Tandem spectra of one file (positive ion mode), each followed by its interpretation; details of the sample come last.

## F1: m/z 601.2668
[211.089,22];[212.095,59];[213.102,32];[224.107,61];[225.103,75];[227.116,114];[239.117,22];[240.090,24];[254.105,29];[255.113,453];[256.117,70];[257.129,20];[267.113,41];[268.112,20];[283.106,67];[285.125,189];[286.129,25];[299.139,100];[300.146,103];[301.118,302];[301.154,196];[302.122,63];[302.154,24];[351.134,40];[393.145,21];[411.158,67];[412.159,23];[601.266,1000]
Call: Ion C33H37N4O7+, likely [M+H]+ of C33H36N4O7; structure open. Class: Tetrapyrroles and derivatives. (p = 0.95). tR 3.3 min.
Fragment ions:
- 601.266 C33H37N4O7+ (precursor)
- 411.158 C27H23O4+
- 393.145 C22H21N2O5+
- 351.134 C20H19N2O4+
- 302.154 C21H20NO+
- 301.154 C17H21N2O3+
- 301.118 C16H17N2O4+
- 300.146 C17H20N2O3+•
- 299.139 C17H19N2O3+
- 268.112 C20H14N+
- 267.113 C16H15N2O2+
- 257.129 C15H17N2O2+
- 255.113 C15H15N2O2+
- 239.117 C15H15N2O+
- 227.116 C11H17NO4+•
- 224.107 C15H14NO+
- 213.102 C13H13N2O+
- 212.095 C13H12N2O+•

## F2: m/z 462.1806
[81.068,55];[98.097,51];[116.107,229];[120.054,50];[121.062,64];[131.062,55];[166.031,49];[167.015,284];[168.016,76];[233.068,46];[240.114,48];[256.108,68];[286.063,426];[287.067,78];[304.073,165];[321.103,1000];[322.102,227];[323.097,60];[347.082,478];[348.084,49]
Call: Ion C21H28N5O5S+, likely [M+H]+ of C21H27N5O5S; structure open. Class: Benzene and substituted derivatives. (p = 0.93). tR 3.2 min.
Structure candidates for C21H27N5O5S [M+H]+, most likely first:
- 4-trans-Hydroxyglipizide, Cc1cnc(C(=O)NCCc2ccc(S(=O)(=O)NC(=O)NC3CCC(O)CC3)cc2)cn1: 0.48
- 3-cis-Hydroxyglipizide, Cc1cnc(C(=O)NCCc2ccc(S(=O)(=O)NC(=O)NC3CCCC(O)C3)cc2)cn1: 0.16
- none of these: 0.36
Fragment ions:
- 321.103 C16H19NO4S+•
- 286.063 C14H12N3O2S+
- 167.015 C8H7O2S+
- 166.031 C8H8NOS+
- 116.107 C6H14NO+
- 98.097 C6H12N+

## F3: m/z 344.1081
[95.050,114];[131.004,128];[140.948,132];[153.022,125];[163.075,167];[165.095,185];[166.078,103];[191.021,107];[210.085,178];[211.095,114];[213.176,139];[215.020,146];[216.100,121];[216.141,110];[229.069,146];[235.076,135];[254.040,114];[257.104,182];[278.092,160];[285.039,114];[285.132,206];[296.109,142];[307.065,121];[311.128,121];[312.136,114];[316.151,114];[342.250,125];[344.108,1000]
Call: Not annotated. tR 2.5 min.

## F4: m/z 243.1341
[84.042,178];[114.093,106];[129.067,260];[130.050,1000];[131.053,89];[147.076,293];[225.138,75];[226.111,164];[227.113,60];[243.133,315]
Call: Ion C11H19N2O4+, likely [M+H]+ of C11H18N2O4; structure open. Class: Carboxylic acids and derivatives. (p = 0.93). tR 2.0 min.
Fragment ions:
- 243.133 C11H19N2O4+ (precursor)
- 147.076 C5H11N2O3+ (loss of C6H8O)
- 130.050 C5H8NO3+

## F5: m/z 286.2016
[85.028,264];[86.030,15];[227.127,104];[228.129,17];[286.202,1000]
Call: The ion is C15H28NO4+. (p = 1.00). tR 3.1 min.
Fragment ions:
- 286.202 C15H28NO4+ (precursor)
- 227.127 C12H19O4+ (loss of C3H9N)
- 85.028 C4H5O2+

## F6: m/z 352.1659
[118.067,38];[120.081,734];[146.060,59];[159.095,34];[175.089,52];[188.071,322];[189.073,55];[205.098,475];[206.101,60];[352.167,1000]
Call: Level 2: H-phe-trp-oh | C20H21N3O3 | [M+H]+ | c1(CC(NC(=O)C(N)Cc2ccccc2)C(=O)O)c[nH]c2ccccc12. (Organic acids and derivatives > Carboxylic acids and derivatives). tR 2.7 min.
Fragment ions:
- 352.167 C20H22N3O3+ (precursor)
- 205.098 C11H13N2O2+ (piece *NC(Cc1c[nH]c2ccccc12)C(=O)O)
- 188.071 C11H10NO2+ (piece *C(Cc1c[nH]c2ccccc12)C(=O)O)
- 146.060 C9H8NO+
- 120.081 C8H10N+ phenylalanine immonium

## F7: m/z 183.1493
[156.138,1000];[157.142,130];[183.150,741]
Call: Ion C10H19N2O+, likely [M+H]+ of C10H18N2O; structure open. (p = 0.99). tR 3.2 min.
Fragment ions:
- 183.150 C10H19N2O+ (precursor)
- 156.138 C9H18NO+ (loss of HCN)

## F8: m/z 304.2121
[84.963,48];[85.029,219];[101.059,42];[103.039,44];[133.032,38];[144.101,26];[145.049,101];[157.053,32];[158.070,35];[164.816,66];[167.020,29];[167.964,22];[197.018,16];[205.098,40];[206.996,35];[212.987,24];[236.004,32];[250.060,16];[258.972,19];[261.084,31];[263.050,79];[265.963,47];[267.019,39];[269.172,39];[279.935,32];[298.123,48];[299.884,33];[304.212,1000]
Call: Fragments are those of a acylcarnitine. Mass fits CAR 8:0;O, C15H29NO5, as [M+H]+. tR 2.6 min.
Fragment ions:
- 304.212 C15H30NO5+ (precursor)
- 145.049 C6H9O4+
- 144.101 C7H14NO2+
- 103.039 C4H7O3+
- 101.059 C5H9O2+
- 85.029 C4H5O2+

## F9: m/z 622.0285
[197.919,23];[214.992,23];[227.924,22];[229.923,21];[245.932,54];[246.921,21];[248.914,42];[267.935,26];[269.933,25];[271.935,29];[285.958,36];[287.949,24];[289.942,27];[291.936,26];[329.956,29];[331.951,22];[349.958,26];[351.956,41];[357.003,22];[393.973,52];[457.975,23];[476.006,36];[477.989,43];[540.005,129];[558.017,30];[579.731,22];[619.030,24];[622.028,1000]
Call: No annotation. tR 2.1 min.

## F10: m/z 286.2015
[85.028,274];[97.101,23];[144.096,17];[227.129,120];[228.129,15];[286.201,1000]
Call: The ion is C15H28NO4+. (p = 1.00). tR 3.1 min.
Fragment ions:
- 286.201 C15H28NO4+ (precursor)
- 97.101 C7H13+
- 85.028 C4H5O2+

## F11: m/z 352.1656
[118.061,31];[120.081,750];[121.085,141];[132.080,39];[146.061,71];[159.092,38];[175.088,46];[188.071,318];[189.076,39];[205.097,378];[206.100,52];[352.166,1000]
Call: [M+H]+, C20H21N3O3, NC(Cc1ccccc1)C(=O)NC(Cc1c[nH]c2ccccc12)C(=O)O, H-phe-trp-oh [level 2]. tR 2.6 min.
Fragment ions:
- 352.166 C20H22N3O3+ (precursor)
- 205.097 C11H13N2O2+ (piece *NC(Cc1c[nH]c2ccccc12)C(=O)O)
- 188.071 C11H10NO2+ (piece *C(Cc1c[nH]c2ccccc12)C(=O)O)
- 159.092 C10H11N2+ tryptophan immonium
- 146.061 C9H8NO+
- 132.080 C9H10N+ (piece *Cc1c[nH]c2ccccc12)
- 120.081 C8H10N+ phenylalanine immonium
- 118.061 C3H8N3O2+

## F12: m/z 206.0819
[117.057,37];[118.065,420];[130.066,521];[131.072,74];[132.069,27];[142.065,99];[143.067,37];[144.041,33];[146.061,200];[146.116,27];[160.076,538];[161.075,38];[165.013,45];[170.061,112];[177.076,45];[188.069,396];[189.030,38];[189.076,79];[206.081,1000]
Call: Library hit: Indolelactic acid; C11H11NO3; [M+H]+; O=C(O)C(O)Cc1c[nH]c2ccccc12. tR 2.5 min.
Fragment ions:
- 206.081 C11H12NO3+ (precursor)
- 170.061 C11H8NO+ (loss of 2 H2O)
- 160.076 C10H10NO+ (loss of CH2O2)
- 142.065 C10H8N+ (loss of CH2O2 + H2O)
- 131.072 C9H9N+•
- 130.066 C9H8N+ indolylmethyl (quinolinium)
- 118.065 C8H8N+ (piece *c1c[nH]c2ccccc12)

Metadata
Species: Homo sapiens
Mass spectrometer: maXis 4G
Preparation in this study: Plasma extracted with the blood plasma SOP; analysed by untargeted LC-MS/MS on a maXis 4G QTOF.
Run details: material: blood plasma; clinical group: liver cirrhosis
Study: Nobel twin study blood plasma
